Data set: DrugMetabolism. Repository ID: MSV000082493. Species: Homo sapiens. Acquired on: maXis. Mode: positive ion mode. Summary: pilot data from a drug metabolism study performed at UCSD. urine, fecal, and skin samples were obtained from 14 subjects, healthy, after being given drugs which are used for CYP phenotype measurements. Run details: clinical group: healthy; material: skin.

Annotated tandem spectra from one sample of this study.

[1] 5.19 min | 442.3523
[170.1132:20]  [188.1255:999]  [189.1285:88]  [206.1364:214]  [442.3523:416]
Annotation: Assigned ions: 206.1364 C9H20NO4+, 188.1255 C9H18NO3+. C25H48NO5+; most likely C25H47NO5 as [M+H]+. No structure assigned. Class: Fatty Acyls.

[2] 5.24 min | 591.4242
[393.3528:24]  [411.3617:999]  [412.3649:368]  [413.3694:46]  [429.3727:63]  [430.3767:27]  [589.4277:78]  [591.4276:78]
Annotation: Fragment formulas: 429.3727 C29H49O2+, 411.3617 C29H47O+. C35H59O7+; most likely C35H58O7 as [M+H]+. No structure assigned.
Candidates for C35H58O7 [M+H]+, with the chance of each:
CCC(CCC(C)C1CCC2C3C(=O)C=C4CC(OC5OC(CO)C(O)C(O)C5O)CCC4(C)C3CCC12C)C(C)C 47%
none of these 53%

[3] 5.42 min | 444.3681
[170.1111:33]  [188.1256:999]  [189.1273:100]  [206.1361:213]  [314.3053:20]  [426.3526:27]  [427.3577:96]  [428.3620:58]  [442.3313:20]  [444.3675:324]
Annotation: Fragment formulas: 206.1361 C9H20NO4+, 188.1256 C9H18NO3+. C25H50NO5+; most likely C25H49NO5 as [M+H]+. No structure assigned. Class: Fatty Acyls.
Candidates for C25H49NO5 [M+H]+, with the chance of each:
CCCCCCCCCCCCCCCC(=O)OCCCNC(=O)C(O)C(C)(C)CO (in silico) 21%
CCCCCCCCCCCCCCCC(=O)OCC(C)(C)C(O)C(=O)NCCCO 6%
none of these 73%

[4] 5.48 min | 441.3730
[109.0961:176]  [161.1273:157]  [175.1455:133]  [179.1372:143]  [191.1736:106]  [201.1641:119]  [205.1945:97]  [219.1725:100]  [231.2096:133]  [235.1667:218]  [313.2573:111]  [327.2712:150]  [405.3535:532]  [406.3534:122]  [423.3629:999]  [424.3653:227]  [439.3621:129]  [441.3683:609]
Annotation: Fragment formulas: 423.3629 C30H47O+, 405.3535 C30H45+, 235.1667 C15H23O2+, 231.2096 C17H27+, 201.1641 C15H21+, 175.1455 C13H19+. C30H49O2+; most likely C30H48O2 as [M+H]+. No structure assigned.

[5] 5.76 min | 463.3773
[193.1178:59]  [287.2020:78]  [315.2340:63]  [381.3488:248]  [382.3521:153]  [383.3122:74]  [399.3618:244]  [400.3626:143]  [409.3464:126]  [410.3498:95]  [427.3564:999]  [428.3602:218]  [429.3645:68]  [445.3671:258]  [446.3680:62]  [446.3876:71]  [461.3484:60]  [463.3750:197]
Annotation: Fragments: 445.3671 C29H49O3+, 427.3564 C29H47O2+. C29H51O4+; most likely C29H50O4 as [M+H]+. No structure assigned.

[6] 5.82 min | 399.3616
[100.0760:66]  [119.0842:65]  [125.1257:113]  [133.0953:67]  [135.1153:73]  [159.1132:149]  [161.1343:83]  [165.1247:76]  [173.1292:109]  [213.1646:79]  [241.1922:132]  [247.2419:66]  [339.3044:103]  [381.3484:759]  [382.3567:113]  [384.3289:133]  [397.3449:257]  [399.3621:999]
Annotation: Fragments: 381.3484 C28H45+, 339.3044 C25H39+, 241.1922 C18H25+, 213.1646 C16H21+. Ion formula C28H47O+; adduct and structure open. Class: Steroids and steroid derivatives.
Candidates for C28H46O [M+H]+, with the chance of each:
fecosterol, C=C(CCC(C)C1CCC2C3=C(CCC21C)C1(C)CCC(O)CC1CC3)C(C)C 20%
6-methylprevitamin D, CC(=CC1=CCCC2(C)C1CCC2C(C)CCCC(C)C)C1=C(C)CCC(O)C1 12%
19-methyl-9,10-seco-5,7,10(19)-cholestatrien-3-ol, CC=C1CCC(O)CC1=CC=C1CCCC2(C)C1CCC2C(C)CCCC(C)C 10%
C=C(C)C(C)CCC(C)C1CCC2C3=C(CCC21C)C1(C)CCC(O)CC1CC3 7%
CC(=CC1=CCCC2(C)C1CCC2C(C)CCCC(C)C)C1=C(C)C(O)CCC1 4%
none of these 47%

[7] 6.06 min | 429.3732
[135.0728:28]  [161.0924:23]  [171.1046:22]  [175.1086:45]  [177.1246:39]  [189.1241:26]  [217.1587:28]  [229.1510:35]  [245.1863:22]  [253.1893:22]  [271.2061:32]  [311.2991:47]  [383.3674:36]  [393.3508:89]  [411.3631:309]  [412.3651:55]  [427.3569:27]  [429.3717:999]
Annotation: Fragments: 411.3631 C29H47O+, 393.3508 C29H45+. Ion formula C29H49O2+; adduct and structure open.

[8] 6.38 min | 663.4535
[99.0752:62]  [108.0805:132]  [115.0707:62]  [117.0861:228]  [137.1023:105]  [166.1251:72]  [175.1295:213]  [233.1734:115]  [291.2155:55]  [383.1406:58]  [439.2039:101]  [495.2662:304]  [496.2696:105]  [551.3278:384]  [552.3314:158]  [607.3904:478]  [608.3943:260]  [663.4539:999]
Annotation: Assigned ions: 607.3904 C38H56O4P+, 551.3278 C34H48O4P+, 495.2662 C30H40O4P+, 439.2039 C26H32O4P+. Level 3: C42H63O4P | [M+H]+ | Tris(2,4-di-tert-butylphenyl)phosphate or isomer | CC(C)(C)c1ccc(OP(=O)(Oc2ccc(C(C)(C)C)cc2C(C)(C)C)Oc2ccc(C(C)(C)C)cc2C(C)(C)C)c(C(C)(C)C)c1. (Organic acids and derivatives / Organic phosphoric acids and derivatives)
